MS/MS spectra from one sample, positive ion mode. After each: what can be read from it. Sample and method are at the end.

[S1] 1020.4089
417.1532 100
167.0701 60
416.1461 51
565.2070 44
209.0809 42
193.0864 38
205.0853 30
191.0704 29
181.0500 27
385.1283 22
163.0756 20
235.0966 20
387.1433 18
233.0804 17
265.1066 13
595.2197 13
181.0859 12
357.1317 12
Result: Composition C49H66NO22+; not identified further. Retention time: 5.2 min.
Peak formulas, by exact mass: 163.0756 C10H11O2+ | 167.0701 C9H11O3+ | 181.0500 C9H9O4+ | 181.0859 C10H13O3+ | 191.0704 C11H11O3+ | 193.0864 C11H13O3+ | 205.0853 C12H13O3+ | 209.0809 C11H13O4+ | 233.0804 C13H13O4+ | 235.0966 C13H15O4+ | 265.1066 C14H17O5+ | 385.1283 C21H21O7+ | 387.1433 C21H23O7+ | 416.1461 C32H18N+ | 417.1532 C22H25O8+ | 565.2070 C31H33O10+ | 595.2197 C32H35O11+

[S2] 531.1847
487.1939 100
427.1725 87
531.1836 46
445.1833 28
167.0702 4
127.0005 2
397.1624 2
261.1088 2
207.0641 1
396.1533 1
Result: Ion C25H32NaO11+, likely [M+Na]+ of C25H32O11; structure open. Retention time: 5.3 min.
Possible structures for C25H32O11 [M+Na]+ (probability): COc1cc(CC(CO)C(COC(=O)CC(=O)O)Cc2cc(OC)c(O)c(OC)c2)cc(OC)c1O (in silico) (0.15) | other (0.85)
Peak formulas, by exact mass: 167.0702 C9H11O3+ | 427.1725 C22H28NaO7+ | 445.1833 C22H30NaO8+ loss of C3H2O3 | 487.1939 C24H32NaO9+ loss of CO2 | 531.1836 precursor

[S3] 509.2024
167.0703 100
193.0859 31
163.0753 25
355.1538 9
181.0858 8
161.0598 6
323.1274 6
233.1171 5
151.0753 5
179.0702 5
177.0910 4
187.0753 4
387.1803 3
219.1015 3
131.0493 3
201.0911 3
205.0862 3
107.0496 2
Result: Ion C25H33O11+, likely [M+H]+ of C25H32O11; structure open. Retention time: 5.3 min.
Peak formulas, by exact mass: 151.0753 C9H11O2+ | 161.0598 C10H9O2+ | 163.0753 C10H11O2+ | 167.0703 C9H11O3+ | 179.0702 C10H11O3+ | 181.0858 C10H13O3+ | 193.0859 C11H13O3+ | 233.1171 C14H17O3+ | 355.1538 C21H23O5+

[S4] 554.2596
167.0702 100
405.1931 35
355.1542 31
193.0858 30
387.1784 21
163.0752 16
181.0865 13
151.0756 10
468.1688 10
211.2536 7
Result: Composition C27H40NO11+; not identified further. Retention time: 5.3 min.
Peak formulas, by exact mass: 151.0756 C9H11O2+ | 163.0752 C10H11O2+ | 167.0702 C9H11O3+ | 181.0865 C10H13O3+ | 193.0858 C11H13O3+ | 405.1931 C22H29O7+

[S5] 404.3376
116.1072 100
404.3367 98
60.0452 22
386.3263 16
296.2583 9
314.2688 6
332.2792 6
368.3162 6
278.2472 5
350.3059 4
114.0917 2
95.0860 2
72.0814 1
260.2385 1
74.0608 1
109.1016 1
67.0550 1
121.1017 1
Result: Ion C22H46NO5+, likely [M+H]+ of C22H45NO5; structure open. Retention time: 5.4 min.
Peak formulas, by exact mass: 60.0452 C2H6NO+ | 116.1072 C6H14NO+ | 314.2688 C18H36NO3+ loss of C4H10O2 | 332.2792 C18H38NO4+ loss of C4H8O | 368.3162 C22H42NO3+ loss of 2 H2O | 386.3263 C22H44NO4+ loss of H2O | 404.3367 precursor

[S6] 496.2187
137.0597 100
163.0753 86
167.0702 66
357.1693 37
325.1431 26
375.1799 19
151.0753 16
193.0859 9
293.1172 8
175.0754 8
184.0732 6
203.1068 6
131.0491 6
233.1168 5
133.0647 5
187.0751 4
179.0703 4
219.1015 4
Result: Ion C24H34NO10+, likely [M+NH4]+ of C24H30O10; structure open. Retention time: 5.4 min.
Peak formulas, by exact mass: 131.0491 C9H7O+ | 133.0647 C9H9O+ | 137.0597 C8H9O2+ | 151.0753 C9H11O2+ | 163.0753 C10H11O2+ | 167.0702 C9H11O3+ | 175.0754 C11H11O2+ | 179.0703 C10H11O3+ | 187.0751 C12H11O2+ | 193.0859 C11H13O3+ | 203.1068 C13H15O2+ | 233.1168 C14H17O3+ | 357.1693 C21H25O5+ | 375.1799 C21H27O6+

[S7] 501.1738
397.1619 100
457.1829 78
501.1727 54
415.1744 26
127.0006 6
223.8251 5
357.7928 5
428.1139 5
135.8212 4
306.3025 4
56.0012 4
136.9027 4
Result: Ion C24H30NaO10+, likely [M+Na]+ of C24H30O10; structure open. Retention time: 5.4 min.
Peak formulas, by exact mass: 127.0006 C3H4NaO4+ | 397.1619 C21H26NaO6+ | 415.1744 C21H28NaO7+ loss of C3H2O3 | 457.1829 C23H30NaO8+ loss of CO2 | 501.1727 precursor

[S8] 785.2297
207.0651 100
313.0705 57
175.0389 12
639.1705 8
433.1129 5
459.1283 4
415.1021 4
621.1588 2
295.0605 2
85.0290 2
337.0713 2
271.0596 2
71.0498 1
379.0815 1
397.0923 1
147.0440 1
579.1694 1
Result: Ion C38H41O18+, likely [M+H]+ of C38H40O18; structure open. Likely class: Flavonoids. Retention time: 5.5 min.
Peak formulas, by exact mass: 175.0389 C10H7O3+ | 207.0651 C11H11O4+ | 313.0705 C17H13O6+ | 433.1129 C21H21O10+ | 459.1283 C23H23O10+ | 639.1705 C32H31O14+

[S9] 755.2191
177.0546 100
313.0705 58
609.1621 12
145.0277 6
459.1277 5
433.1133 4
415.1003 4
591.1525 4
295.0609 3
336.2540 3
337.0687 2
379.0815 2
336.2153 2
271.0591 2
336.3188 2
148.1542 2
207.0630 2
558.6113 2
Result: Ion C37H39O17+, likely [M+H]+ of C37H38O17; structure open. Retention time: 5.5 min.
Possible structures for C37H38O17 [M+H]+ (probability): COc1cc(C=CC(=O)OCC2OC(c3c(O)cc4oc(-c5ccc(O)cc5)cc(=O)c4c3O)C(OC3OC(C)C(O)C(O)C3O)C(O)C2O)ccc1O (in silico) (0.09) | COc1cc(C=CC(=O)OCC2OC(c3c(O)cc(O)c4c(=O)cc(-c5ccc(O)cc5)oc34)C(OC3OC(C)C(O)C(O)C3O)C(O)C2O)ccc1O (in silico) (0.06) | other (0.85)
Peak formulas, by exact mass: 145.0277 C9H5O2+ | 177.0546 C10H9O3+ | 313.0705 C17H13O6+ | 459.1277 C23H23O10+ | 609.1621 C31H29O13+

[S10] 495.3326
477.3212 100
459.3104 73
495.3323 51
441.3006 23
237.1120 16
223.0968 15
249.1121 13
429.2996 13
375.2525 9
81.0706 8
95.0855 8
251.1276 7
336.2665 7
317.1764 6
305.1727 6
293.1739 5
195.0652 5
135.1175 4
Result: Best ion formula, uncertain: C28H47O7+. Retention time: 5.7 min.
Peak formulas, by exact mass: 81.0706 C6H9+ | 95.0855 C7H11+ | 135.1175 C10H15+ | 195.0652 C10H11O4+ | 223.0968 C12H15O4+ | 237.1120 C13H17O4+ | 249.1121 C14H17O4+ | 251.1276 C14H19O4+ | 293.1739 C17H25O4+ | 375.2525 C23H35O4+ | 429.2996 C27H41O4+ loss of CH6O3 | 441.3006 C28H41O4+ loss of 3 H2O | 459.3104 C28H43O5+ loss of 2 H2O | 477.3212 C28H45O6+ loss of H2O | 495.3323 precursor

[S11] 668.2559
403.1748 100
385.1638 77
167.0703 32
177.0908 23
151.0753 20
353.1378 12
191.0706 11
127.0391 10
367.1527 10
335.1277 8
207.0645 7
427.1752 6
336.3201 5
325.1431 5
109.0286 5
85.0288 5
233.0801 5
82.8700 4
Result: Ion C31H42NO15+, likely [M+NH4]+ of C31H38O15; structure open. Retention time: 5.7 min.
Peak formulas, by exact mass: 85.0288 C4H5O2+ | 109.0286 C6H5O2+ | 127.0391 C6H7O3+ | 151.0753 C9H11O2+ | 167.0703 C9H11O3+ | 177.0908 C11H13O2+ | 191.0706 C11H11O3+ | 207.0645 C11H11O4+ | 233.0801 C13H13O4+ | 325.1431 C20H21O4+ | 335.1277 C21H19O4+ | 353.1378 C21H21O5+ | 367.1527 C22H23O5+ | 385.1638 C22H25O6+ | 403.1748 C22H27O7+ | 427.1752 C24H27O7+

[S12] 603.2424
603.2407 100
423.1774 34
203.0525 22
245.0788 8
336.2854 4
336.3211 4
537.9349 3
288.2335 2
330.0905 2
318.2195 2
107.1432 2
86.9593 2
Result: Composition C29H40NaO12+; not identified further. Retention time: 5.8 min.
Peak formulas, by exact mass: 203.0525 C6H12NaO6+ | 245.0788 C12H14NaO4+ | 423.1774 C23H28NaO6+ | 603.2407 precursor

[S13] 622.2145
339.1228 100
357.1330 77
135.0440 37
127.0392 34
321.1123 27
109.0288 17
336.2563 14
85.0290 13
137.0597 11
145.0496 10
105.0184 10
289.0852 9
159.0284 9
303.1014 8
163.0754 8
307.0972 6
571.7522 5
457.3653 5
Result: Ion C29H36NO14+, likely [M+NH4]+ of C29H32O14; structure open. Retention time: 6.0 min.
Peak formulas, by exact mass: 85.0290 C4H5O2+ | 105.0184 C3H5O4+ | 109.0288 C6H5O2+ | 127.0392 C6H7O3+ | 135.0440 C8H7O2+ | 137.0597 C8H9O2+ | 145.0496 C6H9O4+ | 159.0284 C6H7O5+ | 163.0754 C10H11O2+ | 289.0852 C19H13O3+ | 303.1014 C20H15O3+ | 307.0972 C19H15O4+ | 321.1123 C20H17O4+ | 339.1228 C20H19O5+ | 357.1330 C20H21O6+

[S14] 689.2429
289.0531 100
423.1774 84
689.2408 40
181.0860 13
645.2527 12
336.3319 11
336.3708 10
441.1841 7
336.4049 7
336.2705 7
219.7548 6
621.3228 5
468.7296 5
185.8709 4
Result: Ion C32H42NaO15+, likely [M+Na]+ of C32H42O15; structure open. Retention time: 6.0 min.
Peak formulas, by exact mass: 181.0860 C10H13O3+ | 289.0531 C9H14NaO9+ | 423.1774 C23H28NaO6+ | 645.2527 C31H42NaO13+ loss of CO2 | 689.2408 precursor

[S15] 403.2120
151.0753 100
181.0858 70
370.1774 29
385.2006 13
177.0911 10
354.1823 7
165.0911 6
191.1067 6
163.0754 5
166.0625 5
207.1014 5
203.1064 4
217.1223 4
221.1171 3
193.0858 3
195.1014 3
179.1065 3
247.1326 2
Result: Composition C23H31O6+; not identified further. Retention time: 6.3 min.
Peak formulas, by exact mass: 151.0753 C9H11O2+ | 163.0754 C10H11O2+ | 165.0911 C10H13O2+ | 177.0911 C11H13O2+ | 181.0858 C10H13O3+ | 191.1067 C12H15O2+ | 207.1014 C12H15O3+ | 370.1774 C22H26O5+• | 385.2006 C23H29O5+ loss of H2O

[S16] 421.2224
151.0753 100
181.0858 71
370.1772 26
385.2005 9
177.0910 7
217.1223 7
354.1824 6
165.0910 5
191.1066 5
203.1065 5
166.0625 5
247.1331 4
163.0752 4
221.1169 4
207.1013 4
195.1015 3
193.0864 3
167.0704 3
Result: Ion C23H33O7+, likely [M+H]+ of C23H32O7; structure open. Retention time: 6.3 min.
Possible structures for C23H32O7 [M+H]+ (probability): COc1ccc(CC(CO)C(CO)Cc2cc(OC)c(OC)c(OC)c2)cc1OC (0.48) | other (0.52)
Peak formulas, by exact mass: 151.0753 C9H11O2+ | 163.0752 C10H11O2+ | 165.0910 C10H13O2+ | 177.0910 C11H13O2+ | 181.0858 C10H13O3+ | 191.1066 C12H15O2+ | 203.1065 C13H15O2+ | 207.1013 C12H15O3+ | 217.1223 C14H17O2+ | 221.1169 C13H17O3+ | 247.1331 C15H19O3+ | 370.1772 C22H26O5+• | 385.2005 C23H29O5+ loss of 2 H2O

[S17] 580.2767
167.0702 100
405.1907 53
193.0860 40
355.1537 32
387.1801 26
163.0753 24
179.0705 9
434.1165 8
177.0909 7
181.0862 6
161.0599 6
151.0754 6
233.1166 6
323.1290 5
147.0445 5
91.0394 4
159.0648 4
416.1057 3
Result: Ion C29H42NO11+, likely [M+NH4]+ of C29H38O11; structure open. Retention time: 6.4 min.
Peak formulas, by exact mass: 91.0394 C3H7O3+ | 147.0445 C9H7O2+ | 151.0754 C9H11O2+ | 161.0599 C10H9O2+ | 163.0753 C10H11O2+ | 167.0702 C9H11O3+ | 177.0909 C11H13O2+ | 179.0705 C10H11O3+ | 181.0862 C10H13O3+ | 193.0860 C11H13O3+ | 233.1166 C14H17O3+ | 355.1537 C21H23O5+ | 387.1801 C22H27O6+ | 405.1907 C22H29O7+

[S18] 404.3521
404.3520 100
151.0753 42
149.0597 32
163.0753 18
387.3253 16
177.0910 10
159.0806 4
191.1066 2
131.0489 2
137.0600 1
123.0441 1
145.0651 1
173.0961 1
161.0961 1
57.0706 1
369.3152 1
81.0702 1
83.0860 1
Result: Composition C26H46NO2+; not identified further. Retention time: 7.6 min.
Peak formulas, by exact mass: 149.0597 C9H9O2+ | 151.0753 C9H11O2+ | 159.0806 C11H11O+ | 163.0753 C10H11O2+ | 177.0910 C11H13O2+ | 191.1066 C12H15O2+ | 387.3253 C26H43O2+ loss of NH3 | 404.3520 precursor

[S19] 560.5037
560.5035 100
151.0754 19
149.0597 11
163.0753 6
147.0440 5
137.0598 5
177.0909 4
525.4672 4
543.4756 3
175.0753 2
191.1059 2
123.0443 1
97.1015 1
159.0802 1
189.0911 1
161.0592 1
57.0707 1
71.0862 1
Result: Composition C36H66NO3+; not identified further. Retention time: 7.8 min.
Peak formulas, by exact mass: 57.0707 C4H9+ | 71.0862 C5H11+ | 97.1015 C7H13+ | 123.0443 C7H7O2+ | 137.0598 C8H9O2+ | 147.0440 C9H7O2+ | 149.0597 C9H9O2+ | 151.0754 C9H11O2+ | 159.0802 C11H11O+ | 161.0592 C10H9O2+ | 163.0753 C10H11O2+ | 175.0753 C11H11O2+ | 177.0909 C11H13O2+ | 189.0911 C12H13O2+ | 525.4672 C36H61O2+ loss of H2O + NH3 | 543.4756 C36H63O3+ loss of NH3 | 560.5035 precursor

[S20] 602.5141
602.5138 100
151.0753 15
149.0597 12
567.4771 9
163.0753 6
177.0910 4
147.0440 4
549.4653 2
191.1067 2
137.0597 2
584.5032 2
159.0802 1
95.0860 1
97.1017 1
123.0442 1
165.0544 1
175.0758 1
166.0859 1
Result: Composition C38H68NO4+; not identified further. Retention time: 7.9 min.
Peak formulas, by exact mass: 95.0860 C7H11+ | 97.1017 C7H13+ | 123.0442 C7H7O2+ | 137.0597 C8H9O2+ | 147.0440 C9H7O2+ | 149.0597 C9H9O2+ | 151.0753 C9H11O2+ | 159.0802 C11H11O+ | 163.0753 C10H11O2+ | 165.0544 C9H9O3+ | 166.0859 C9H12NO2+ | 175.0758 C11H11O2+ | 177.0910 C11H13O2+ | 191.1067 C12H15O2+ | 549.4653 C38H61O2+ loss of 2 H2O + NH3 | 567.4771 C38H63O3+ loss of H2O + NH3 | 584.5032 C38H66NO3+ loss of H2O | 602.5138 precursor

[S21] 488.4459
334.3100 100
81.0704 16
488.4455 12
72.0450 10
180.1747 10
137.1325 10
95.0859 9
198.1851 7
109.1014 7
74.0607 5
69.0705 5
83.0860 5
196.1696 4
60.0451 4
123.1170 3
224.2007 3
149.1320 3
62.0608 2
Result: Best ion formula, uncertain: C32H58NO2+. Retention time: 8.2 min.
Peak formulas, by exact mass: 69.0705 C5H9+ | 72.0450 C3H6NO+ | 74.0607 C3H8NO+ | 81.0704 C6H9+ | 83.0860 C6H11+ | 95.0859 C7H11+ | 109.1014 C8H13+ | 137.1325 C10H17+ | 180.1747 C12H22N+ | 196.1696 C12H22NO+ | 198.1851 C12H24NO+ | 334.3100 C22H40NO+ | 488.4455 precursor

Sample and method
Species: Piper nigrum
Mass spectrometer: Orbitrap Fusion
Setting: botanical garden, adult live plants
Material: leaf
Study: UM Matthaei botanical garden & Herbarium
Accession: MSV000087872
